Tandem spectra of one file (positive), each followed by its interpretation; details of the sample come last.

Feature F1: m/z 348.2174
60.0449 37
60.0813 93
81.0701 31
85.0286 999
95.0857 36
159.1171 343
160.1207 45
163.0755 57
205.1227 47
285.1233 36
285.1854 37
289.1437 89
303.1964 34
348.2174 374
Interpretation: The ion is C20H30NO4+. Class: Fatty Acyls. tR 3.6 min.
Peaks: 60.0813: C3H10N+ | 85.0286: C4H5O2+ | 159.1171: C12H15+ | 163.0755: C10H11O2+ | 205.1227: C13H17O2+ | 289.1437: C17H21O4+ (C3H9N lost) | 348.2174: precursor

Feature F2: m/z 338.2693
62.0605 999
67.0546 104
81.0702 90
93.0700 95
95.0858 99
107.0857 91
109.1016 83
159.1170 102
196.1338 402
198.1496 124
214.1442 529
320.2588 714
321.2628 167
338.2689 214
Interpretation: The ion is C20H36NO3+. tR 3.4 min.
Peaks: 62.0605: C2H8NO+ | 67.0546: C5H7+ | 81.0702: C6H9+ | 93.0700: C7H9+ | 95.0858: C7H11+ | 107.0857: C8H11+ | 109.1016: C8H13+ | 159.1170: C12H15+ | 196.1338: C11H18NO2+ | 198.1496: C11H20NO2+ | 214.1442: C11H20NO3+ | 320.2588: C20H34NO2+ (H2O lost) | 338.2689: precursor

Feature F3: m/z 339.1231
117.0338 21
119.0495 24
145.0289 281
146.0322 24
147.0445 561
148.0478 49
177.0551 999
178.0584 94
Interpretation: [M+H]+ of C20H18O5. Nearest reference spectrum Demethoxycurcumin, COc1cc(C=CC(=O)CC(=O)C=Cc2ccc(O)cc2)ccc1O; the fit is partial, so an isomer is as likely. tR 3.8 min.
Peaks: 117.0338: C8H5O+ | 119.0495: C8H7O+ | 145.0289: C9H5O2+ | 147.0445: C9H7O2+ | 177.0551: C10H9O3+

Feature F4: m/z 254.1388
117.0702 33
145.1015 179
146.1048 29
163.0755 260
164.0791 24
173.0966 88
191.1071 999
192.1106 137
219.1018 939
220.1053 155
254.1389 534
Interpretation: [M+NH4]+ of C13H16O4: Ibuprofen carboxy acid, CC(Cc1ccc(C(C)C(=O)O)cc1)C(=O)O. tR 3.5 min.
Peaks: 145.1015: C11H13+ | 163.0755: C10H11O2+ (C3H9NO2 lost) | 173.0966: C12H13O+ (CH7NO3 lost) | 191.1071: C12H15O2+ (CH5NO2 lost) | 219.1018: C13H15O3+ (H2O + NH3 lost) | 254.1389: precursor
Chance of each structure for C13H16O4 [M+NH4]+: 0.92 Ibuprofen carboxy acid, CC(Cc1ccc(C(C)C(=O)O)cc1)C(=O)O | 0.08 none of these

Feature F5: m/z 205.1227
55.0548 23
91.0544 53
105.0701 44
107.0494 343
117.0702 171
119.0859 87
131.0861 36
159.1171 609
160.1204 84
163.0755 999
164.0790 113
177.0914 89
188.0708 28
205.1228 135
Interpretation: The ion is C13H17O2+. Class: Phenylpropanoic acids. tR 3.3 min.
Peaks: 91.0544: C7H7+ | 105.0701: C8H9+ | 107.0494: C7H7O+ (C6H10O lost) | 117.0702: C9H9+ (C4H8O2 lost) | 119.0859: C9H11+ (C4H6O2 lost) | 159.1171: C12H15+ (CH2O2 lost) | 163.0755: C10H11O2+ (C3H6 lost) | 177.0914: C11H13O2+ (C2H4 lost) | 205.1228: precursor

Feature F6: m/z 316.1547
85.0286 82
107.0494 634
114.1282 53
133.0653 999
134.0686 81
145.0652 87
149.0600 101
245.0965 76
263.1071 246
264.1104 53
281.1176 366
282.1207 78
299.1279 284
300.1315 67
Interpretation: The ion is C18H22NO4+. tR 3.8 min.
Peaks: 85.0286: C4H5O2+ | 107.0494: C7H7O+ | 133.0653: C9H9O+ | 145.0652: C10H9O+ | 149.0600: C9H9O2+ | 245.0965: C18H13O+ (H9NO3 lost) | 263.1071: C18H15O2+ (2 H2O + NH3 lost) | 281.1176: C18H17O3+ (H2O + NH3 lost) | 299.1279: C18H19O4+ (NH3 lost)

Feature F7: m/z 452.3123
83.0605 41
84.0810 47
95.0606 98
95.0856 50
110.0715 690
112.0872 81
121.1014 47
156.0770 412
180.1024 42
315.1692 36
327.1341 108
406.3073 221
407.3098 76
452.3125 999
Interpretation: C24H42N3O5+; most likely C24H41N3O5 as [M+H]+. No structure assigned. Class: Carboxylic acids and derivatives. tR 3.5 min.
Peaks: 83.0605: C4H7N2+ | 84.0810: C5H10N+ | 95.0606: C5H7N2+ | 95.0856: C7H11+ | 110.0715: C5H8N3+ | 112.0872: C5H10N3+ | 121.1014: C9H13+ | 156.0770: C6H10N3O2+ | 180.1024: C10H14NO2+ | 406.3073: C23H40N3O3+ (CH2O2 lost) | 452.3125: precursor
Chance of each structure for C24H41N3O5 [M+H]+: 0.12 O=C(O)CCCCCCCCCCCCCCCCC(=O)NC(Cc1cnc[nH]1)C(=O)O (in silico) | 0.04 O=C(CCCCCCCC1OC1CCCCCCCCO)NC(Cc1cnc[nH]1)C(=O)O (in silico) | 0.84 none of these

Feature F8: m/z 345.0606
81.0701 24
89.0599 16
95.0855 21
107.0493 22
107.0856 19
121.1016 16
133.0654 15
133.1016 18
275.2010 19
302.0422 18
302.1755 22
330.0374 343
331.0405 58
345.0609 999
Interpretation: The ion is C17H13O8+. tR 4.0 min.
Peaks: 107.0493: C7H7O+ | 133.0654: C9H9O+ | 330.0374: C16H10O8+• | 345.0609: precursor

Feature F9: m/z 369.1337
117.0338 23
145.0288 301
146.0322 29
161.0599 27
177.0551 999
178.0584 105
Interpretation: [M+H]+, C21H20O6, COc1cc(C=CC(=O)CC(=O)C=Cc2ccc(O)c(OC)c2)ccc1O, curcumin [level 2]. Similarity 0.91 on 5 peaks. tR 3.9 min.
Peaks: 117.0338: C8H5O+ | 145.0288: C9H5O2+ | 161.0599: C10H9O2+ | 177.0551: C10H9O3+ feruloyl acylium

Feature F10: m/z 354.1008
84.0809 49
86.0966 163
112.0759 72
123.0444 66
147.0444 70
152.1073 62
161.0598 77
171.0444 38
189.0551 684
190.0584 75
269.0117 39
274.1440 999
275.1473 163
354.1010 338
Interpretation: C16H20NO6S+; most likely C16H19NO6S as [M+H]+. No structure assigned. tR 3.5 min.
Peaks: 84.0809: C5H10N+ | 86.0966: C5H12N+ | 112.0759: C6H10NO+ | 123.0444: C7H7O2+ | 147.0444: C9H7O2+ | 152.1073: C9H14NO+ | 161.0598: C10H9O2+ | 189.0551: C11H9O3+ | 274.1440: C16H20NO3+ (SO3 lost) | 354.1010: precursor
Chance of each structure for C16H19NO6S [M+H]+: 0.08 O=C(C=CC=Cc1ccc(O)c(OS(=O)(=O)O)c1)N1CCCCC1 (in silico) | 0.07 O=C(C=CC=Cc1ccc(OS(=O)(=O)O)c(O)c1)N1CCCCC1 (in silico) | 0.85 none of these

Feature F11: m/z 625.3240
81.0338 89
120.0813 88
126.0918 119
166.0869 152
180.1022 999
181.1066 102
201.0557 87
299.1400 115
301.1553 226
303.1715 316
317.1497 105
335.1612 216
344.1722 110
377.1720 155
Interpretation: C33H45N4O8+; most likely C33H44N4O8 as [M+H]+. No structure assigned. Class: Tetrapyrroles and derivatives. tR 3.6 min.
Peaks: 81.0338: C5H5O+ | 120.0813: C8H10N+ | 126.0918: C7H12NO+ | 166.0869: C9H12NO2+ | 180.1022: C10H14NO2+ | 201.0557: C12H9O3+ | 299.1400: C17H19N2O3+ | 301.1553: C17H21N2O3+ | 303.1715: C17H23N2O3+ | 317.1497: C17H21N2O4+ | 335.1612: C17H23N2O5+ | 344.1722: C16H26NO7+ | 377.1720: C19H25N2O6+

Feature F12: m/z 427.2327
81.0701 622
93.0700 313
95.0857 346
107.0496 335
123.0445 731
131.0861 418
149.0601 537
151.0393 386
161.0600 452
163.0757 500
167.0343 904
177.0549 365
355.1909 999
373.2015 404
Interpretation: C22H35O8+; most likely C22H34O8 as [M+H]+. No structure assigned. tR 3.5 min.
Peaks: 81.0701: C6H9+ | 93.0700: C7H9+ | 95.0857: C7H11+ | 107.0496: C7H7O+ | 123.0445: C7H7O2+ | 131.0861: C10H11+ | 149.0601: C9H9O2+ | 151.0393: C8H7O3+ | 161.0600: C10H9O2+ | 163.0757: C10H11O2+ | 167.0343: C8H7O4+ | 177.0549: C10H9O3+ | 355.1909: C22H27O4+ (H8O4 lost) | 373.2015: C22H29O5+ (3 H2O lost)

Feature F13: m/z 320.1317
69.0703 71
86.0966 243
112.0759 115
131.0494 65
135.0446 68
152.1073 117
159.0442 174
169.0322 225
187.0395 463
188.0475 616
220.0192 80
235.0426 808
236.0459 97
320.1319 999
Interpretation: C17H22NO3S+; most likely C17H21NO3S as [M+H]+. No structure assigned. tR 4.0 min.
Peaks: 69.0703: C5H9+ | 86.0966: C5H12N+ | 112.0759: C6H10NO+ | 131.0494: C9H7O+ | 135.0446: C8H7O2+ | 152.1073: C9H14NO+ | 159.0442: C10H7O2+ | 169.0322: C8H9O2S+ | 187.0395: C11H7O3+ | 188.0475: C11H8O3+• | 235.0426: C12H11O3S+ (C5H11N lost) | 320.1319: precursor

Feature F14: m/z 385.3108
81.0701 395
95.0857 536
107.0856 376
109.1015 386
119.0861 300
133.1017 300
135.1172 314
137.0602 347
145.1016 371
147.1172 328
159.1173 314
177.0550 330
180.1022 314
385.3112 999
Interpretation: The ion is C26H41O2+. tR 4.2 min.
Peaks: 81.0701: C6H9+ | 95.0857: C7H11+ | 107.0856: C8H11+ | 109.1015: C8H13+ | 119.0861: C9H11+ | 133.1017: C10H13+ | 135.1172: C10H15+ | 137.0602: C8H9O2+ | 145.1016: C11H13+ | 147.1172: C11H15+ | 159.1173: C12H15+ | 385.3112: precursor

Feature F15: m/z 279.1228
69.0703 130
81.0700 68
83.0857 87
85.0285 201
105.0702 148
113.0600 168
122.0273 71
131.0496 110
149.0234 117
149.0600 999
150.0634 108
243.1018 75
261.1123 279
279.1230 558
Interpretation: The ion is C15H19O5+. tR 3.5 min.
Peaks: 69.0703: C5H9+ | 81.0700: C6H9+ | 83.0857: C6H11+ | 85.0285: C4H5O2+ | 105.0702: C8H9+ | 113.0600: C6H9O2+ | 131.0496: C9H7O+ | 149.0234: C8H5O3+ | 149.0600: C9H9O2+ | 243.1018: C15H15O3+ (2 H2O lost) | 261.1123: C15H17O4+ (H2O lost) | 279.1230: precursor

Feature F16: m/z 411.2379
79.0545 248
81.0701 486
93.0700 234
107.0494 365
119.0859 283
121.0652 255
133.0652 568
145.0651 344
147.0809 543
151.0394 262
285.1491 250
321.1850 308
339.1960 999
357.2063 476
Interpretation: C22H35O7+; most likely C22H34O7 as [M+H]+. No structure assigned. tR 3.8 min.
Peaks: 79.0545: C6H7+ | 81.0701: C6H9+ | 93.0700: C7H9+ | 107.0494: C7H7O+ | 119.0859: C9H11+ | 121.0652: C8H9O+ | 133.0652: C9H9O+ | 145.0651: C10H9O+ | 147.0809: C10H11O+ | 151.0394: C8H7O3+ | 321.1850: C22H25O2+ (H10O5 lost) | 339.1960: C22H27O3+ (H8O4 lost) | 357.2063: C22H29O4+ (3 H2O lost)

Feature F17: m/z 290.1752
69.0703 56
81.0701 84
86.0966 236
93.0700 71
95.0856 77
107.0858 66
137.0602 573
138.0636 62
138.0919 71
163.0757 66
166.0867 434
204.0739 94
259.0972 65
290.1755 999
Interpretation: The ion is C17H24NO3+. tR 4.0 min.
Peaks: 69.0703: C5H9+ | 81.0701: C6H9+ | 86.0966: C5H12N+ | 93.0700: C7H9+ | 95.0856: C7H11+ | 107.0858: C8H11+ | 137.0602: C8H9O2+ | 138.0919: C8H12NO+ | 163.0757: C10H11O2+ | 166.0867: C9H12NO2+ | 290.1755: precursor

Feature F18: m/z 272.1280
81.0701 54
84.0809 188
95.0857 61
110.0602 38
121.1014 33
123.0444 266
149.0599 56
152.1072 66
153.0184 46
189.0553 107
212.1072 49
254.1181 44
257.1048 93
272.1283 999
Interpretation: Tentative composition C16H18NO3+. tR 3.7 min.
Peaks: 81.0701: C6H9+ | 84.0809: C5H10N+ | 95.0857: C7H11+ | 110.0602: C6H8NO+ | 121.1014: C9H13+ | 123.0444: C7H7O2+ | 149.0599: C9H9O2+ | 152.1072: C9H14NO+ | 189.0553: C11H9O3+ (C5H9N lost) | 212.1072: C14H14NO+ (C2H4O2 lost) | 254.1181: C16H16NO2+ (H2O lost) | 257.1048: C15H15NO3+• | 272.1283: precursor

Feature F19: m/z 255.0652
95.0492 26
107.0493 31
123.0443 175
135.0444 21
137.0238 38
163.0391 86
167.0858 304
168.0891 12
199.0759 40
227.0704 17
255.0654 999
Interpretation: The ion is C15H11O4+. tR 3.3 min.
Peaks: 107.0493: C7H7O+ | 123.0443: C7H7O2+ | 135.0444: C8H7O2+ | 137.0238: C7H5O3+ | 163.0391: C9H7O3+ (C6H4O lost) | 167.0858: C13H11+ (C2O4 lost) | 199.0759: C13H11O2+ (C2O2 lost) | 227.0704: C14H11O3+ (CO lost) | 255.0654: precursor

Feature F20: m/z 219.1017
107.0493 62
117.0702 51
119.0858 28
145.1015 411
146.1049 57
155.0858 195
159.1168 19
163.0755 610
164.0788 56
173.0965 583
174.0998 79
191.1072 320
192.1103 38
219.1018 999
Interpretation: The ion is C13H15O3+. Class: Phenylpropanoic acids. tR 3.5 min.
Peaks: 107.0493: C7H7O+ | 117.0702: C9H9+ | 119.0858: C9H11+ | 145.1015: C11H13+ (C2H2O3 lost) | 155.0858: C12H11+ (CH2O2 + H2O lost) | 163.0755: C10H11O2+ (C3H4O lost) | 173.0965: C12H13O+ (CH2O2 lost) | 191.1072: C12H15O2+ (CO lost) | 219.1018: precursor

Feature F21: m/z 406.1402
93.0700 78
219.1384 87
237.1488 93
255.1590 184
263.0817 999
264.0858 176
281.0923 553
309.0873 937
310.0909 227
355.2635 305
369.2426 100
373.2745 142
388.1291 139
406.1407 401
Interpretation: C22H20N3O5+; most likely C22H19N3O5 as [M+H]+. No structure assigned. tR 3.7 min.
Peaks: 93.0700: C7H9+ | 263.0817: C16H11N2O2+ | 281.0923: C16H13N2O3+ | 309.0873: C17H13N2O4+ (C5H7NO lost) | 388.1291: C22H18N3O4+ (H2O lost) | 406.1407: precursor
Chance of each structure for C22H19N3O5 [M+H]+: 0.16 O=C(O)C1CCCN1C(=O)c1cc2c([nH]c3ccccc32)c(-c2ccc(CO)o2)n1 (in silico) | 0.04 O=C(O)C1CCCN1C(=O)c1cccc(Nc2c(Nc3ccccc3)c(=O)c2=O)c1 | 0.80 none of these

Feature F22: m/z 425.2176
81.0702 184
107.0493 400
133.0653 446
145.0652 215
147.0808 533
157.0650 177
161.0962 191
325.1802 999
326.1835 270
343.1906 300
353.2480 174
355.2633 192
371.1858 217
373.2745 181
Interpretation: C22H33O8+; most likely C22H32O8 as [M+H]+. No structure assigned. tR 3.9 min.
Peaks: 81.0702: C6H9+ | 107.0493: C7H7O+ | 133.0653: C9H9O+ | 145.0652: C10H9O+ | 147.0808: C10H11O+ | 157.0650: C11H9O+ | 161.0962: C11H13O+ | 325.1802: C21H25O3+ | 343.1906: C21H27O4+ (CH6O4 lost) | 371.1858: C22H27O5+ (3 H2O lost)

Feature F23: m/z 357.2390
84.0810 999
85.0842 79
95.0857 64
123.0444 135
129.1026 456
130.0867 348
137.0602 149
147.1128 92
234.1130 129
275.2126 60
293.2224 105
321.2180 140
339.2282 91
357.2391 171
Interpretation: Level 3: related to FA 12:2 amide of lysine, with +O2 (+31.9898 Da). Formula C18H32N2O5, [M+H]+. The formula is firmer than the structure. tR 3.5 min.
Peaks: 84.0810: C5H10N+ | 95.0857: C7H11+ | 123.0444: C7H7O2+ | 129.1026: C6H13N2O+ | 130.0867: C6H12NO2+ | 137.0602: C8H9O2+ | 147.1128: C6H15N2O2+ | 321.2180: C18H29N2O3+ (2 H2O lost) | 339.2282: C18H31N2O4+ (H2O lost) | 357.2391: precursor

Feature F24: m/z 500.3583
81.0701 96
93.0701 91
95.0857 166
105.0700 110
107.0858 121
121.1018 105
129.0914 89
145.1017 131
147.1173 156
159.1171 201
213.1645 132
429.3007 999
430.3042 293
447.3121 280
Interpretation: The ion is C27H50NO7+. tR 4.1 min.
Peaks: 81.0701: C6H9+ | 93.0701: C7H9+ | 95.0857: C7H11+ | 105.0700: C8H9+ | 107.0858: C8H11+ | 121.1018: C9H13+ | 129.0914: C7H13O2+ | 145.1017: C11H13+ | 147.1173: C11H15+ | 159.1171: C12H15+ | 213.1645: C16H21+ | 429.3007: C27H41O4+ (H9NO3 lost) | 447.3121: C27H43O5+ (2 H2O + NH3 lost)

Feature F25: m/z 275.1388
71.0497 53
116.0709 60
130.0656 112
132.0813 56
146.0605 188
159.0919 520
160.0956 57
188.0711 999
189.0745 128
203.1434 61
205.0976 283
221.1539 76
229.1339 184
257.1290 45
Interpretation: C15H19N2O3+; most likely C15H18N2O3 as [M+H]+. No structure assigned. tR 3.4 min.
Peaks: 71.0497: C4H7O+ | 116.0709: C5H10NO2+ | 130.0656: C9H8N+ | 132.0813: C9H10N+ | 146.0605: C9H8NO+ | 159.0919: C10H11N2+ | 188.0711: C11H10NO2+ (C4H9NO lost) | 203.1434: C14H19O+ (CN2O2 lost) | 205.0976: C11H13N2O2+ (C4H6O lost) | 229.1339: C14H17N2O+ (CH2O2 lost) | 257.1290: C15H17N2O2+ (H2O lost)
Chance of each structure for C15H18N2O3 [M+H]+: 0.07 3-(1H-indol-3-yl)-2-(2-methylpropanamido)propanoic acid, CC(C)C(=O)NC(Cc1c[nH]c2ccccc12)C(=O)O | 0.05 C4:0 N-Acyl Tryptophan, CCCC(=O)NC(Cc1c[nH]c2ccccc12)C(=O)O (in silico) | 0.88 none of these

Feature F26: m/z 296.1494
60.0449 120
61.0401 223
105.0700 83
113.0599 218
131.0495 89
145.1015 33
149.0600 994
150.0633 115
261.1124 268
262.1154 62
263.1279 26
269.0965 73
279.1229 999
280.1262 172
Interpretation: The ion is C15H22NO5+. tR 3.5 min.
Peaks: 105.0700: C8H9+ | 113.0599: C6H9O2+ | 131.0495: C9H7O+ | 149.0600: C9H9O2+ | 261.1124: C15H17O4+ (H2O + NH3 lost) | 279.1229: C15H19O5+ (NH3 lost)

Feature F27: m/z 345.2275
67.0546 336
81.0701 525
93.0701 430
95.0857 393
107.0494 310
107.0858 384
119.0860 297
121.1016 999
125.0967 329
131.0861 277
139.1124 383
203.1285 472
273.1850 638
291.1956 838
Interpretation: C18H33O6+; most likely C18H32O6 as [M+H]+. No structure assigned. tR 3.6 min.
Peaks: 67.0546: C5H7+ | 81.0701: C6H9+ | 93.0701: C7H9+ | 95.0857: C7H11+ | 107.0494: C7H7O+ | 107.0858: C8H11+ | 119.0860: C9H11+ | 121.1016: C9H13+ | 125.0967: C8H13O+ | 131.0861: C10H11+ | 139.1124: C9H15O+ | 203.1285: C10H19O4+ | 273.1850: C18H25O2+ (H8O4 lost) | 291.1956: C18H27O3+ (3 H2O lost)
Chance of each structure for C18H32O6 [M+H]+: 0.13 delta14-9-PhytoF, CCC(O)C=CC(O)C1CC(O)C(CCCCCCCC(=O)O)O1 | 0.08 FA 18:2+4O, CCC(O)C1CC(O)C(C=CC(O)CCCCCCCC(=O)O)O1 | 0.06 delta10-13-PhytoF, CCC1OC(C(O)C=CC(O)CCCCCCCC(=O)O)CC1O | 0.04 delta14-10-PhytoF, CCC(O)C=CC1OC(C(O)CCCCCCCC(=O)O)CC1O | 0.69 none of these

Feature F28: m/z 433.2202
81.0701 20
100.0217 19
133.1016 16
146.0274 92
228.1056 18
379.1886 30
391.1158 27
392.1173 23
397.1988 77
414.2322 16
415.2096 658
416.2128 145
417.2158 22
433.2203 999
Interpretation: The ion is C22H34NaO7+. tR 3.9 min.
Peaks: 415.2096: C22H32NaO6+ (H2O lost) | 433.2203: precursor

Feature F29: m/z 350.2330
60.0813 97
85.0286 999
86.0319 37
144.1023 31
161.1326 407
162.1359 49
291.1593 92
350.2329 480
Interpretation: The ion is C20H32NO4+. Class: Fatty Acyls. tR 3.8 min.
Peaks: 60.0813: C3H10N+ | 85.0286: C4H5O2+ | 161.1326: C12H17+ | 291.1593: C17H23O4+ (C3H9N lost) | 350.2329: precursor

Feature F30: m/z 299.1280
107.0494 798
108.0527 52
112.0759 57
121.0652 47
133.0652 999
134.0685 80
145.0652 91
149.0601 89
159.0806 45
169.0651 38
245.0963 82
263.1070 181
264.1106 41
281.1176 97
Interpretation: Level 2: Enterolactone | C18H18O4 | [M+H]+ | O=C1OCC(Cc2cccc(O)c2)C1Cc1cccc(O)c1 Regioisomers cannot be ruled out by MS2. tR 3.8 min.
Peaks: 107.0494: C7H7O+ from *Cc1cccc(O)c1 | 121.0652: C8H9O+ | 133.0652: C9H9O+ | 145.0652: C10H9O+ | 149.0601: C9H9O2+ | 159.0806: C11H11O+ | 169.0651: C12H9O+ | 245.0963: C18H13O+ (3 H2O lost) | 263.1070: C18H15O2+ (2 H2O lost) | 281.1176: C18H17O3+ (H2O lost)

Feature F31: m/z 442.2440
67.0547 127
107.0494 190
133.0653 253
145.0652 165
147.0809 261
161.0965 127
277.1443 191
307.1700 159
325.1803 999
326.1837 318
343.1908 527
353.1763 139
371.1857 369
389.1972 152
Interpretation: C22H36NO8+; most likely C22H32O8 as [M+NH4]+. No structure assigned. tR 3.9 min.
Peaks: 67.0547: C5H7+ | 107.0494: C7H7O+ | 133.0653: C9H9O+ | 145.0652: C10H9O+ | 147.0809: C10H11O+ | 161.0965: C11H13O+ | 277.1443: C16H21O4+ | 307.1700: C21H23O2+ | 325.1803: C21H25O3+ | 343.1908: C21H27O4+ (CH9NO4 lost) | 353.1763: C22H25O4+ (H11NO4 lost) | 371.1857: C22H27O5+ (H9NO3 lost) | 389.1972: C22H29O6+ (2 H2O + NH3 lost)

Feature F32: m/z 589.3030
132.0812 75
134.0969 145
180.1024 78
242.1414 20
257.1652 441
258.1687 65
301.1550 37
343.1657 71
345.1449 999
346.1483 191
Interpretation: C33H41N4O6+; most likely C33H40N4O6 as [M+H]+. No structure assigned. tR 4.1 min.
Peaks: 132.0812: C9H10N+ | 134.0969: C9H12N+ | 180.1024: C10H14NO2+ | 257.1652: C16H21N2O+ | 343.1657: C19H23N2O4+ | 345.1449: C18H21N2O5+
Chance of each structure for C33H40N4O6 [M+H]+: 0.33 C=CC1=C(C)C(=O)NC1Cc1[nH]c(Cc2[nH]c3c(c2C)C(=O)CC3=C2NC(C(=O)O)C(C)C2CCC(=O)O)c(CC)c1C | 0.08 C=CC1=C(C)C(=O)NC1Cc1[nH]c(Cc2[nH]c3c(c2C)C(=O)CC3=C2NC(CC(=O)O)C(C)C2CC(=O)O)c(CC)c1C | 0.06 CC=C1C(Cc2[nH]c(Cc3[nH]c(CC4=NC(=O)C(CC)=C4C)c(C)c3CCC(=O)O)c(CCC(=O)O)c2C)=NC(=O)C1C | 0.53 none of these

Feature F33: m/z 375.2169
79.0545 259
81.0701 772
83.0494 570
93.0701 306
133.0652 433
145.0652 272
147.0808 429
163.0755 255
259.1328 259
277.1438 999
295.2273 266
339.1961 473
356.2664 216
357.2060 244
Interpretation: The ion is C22H31O5+. tR 4.2 min.
Peaks: 79.0545: C6H7+ | 81.0701: C6H9+ | 83.0494: C5H7O+ | 93.0701: C7H9+ | 133.0652: C9H9O+ | 145.0652: C10H9O+ | 147.0808: C10H11O+ | 163.0755: C10H11O2+ | 259.1328: C16H19O3+ | 277.1438: C16H21O4+ (C6H10O lost) | 339.1961: C22H27O3+ (2 H2O lost) | 357.2060: C22H29O4+ (H2O lost)

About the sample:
Sample origin: Homo sapiens
Instrument: Q Exactive
Preparation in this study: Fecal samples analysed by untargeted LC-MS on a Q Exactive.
Clinical group: inflammatory bowel disease
Material: feces
Study: IBD Stool Samples Metabolomics
Keywords: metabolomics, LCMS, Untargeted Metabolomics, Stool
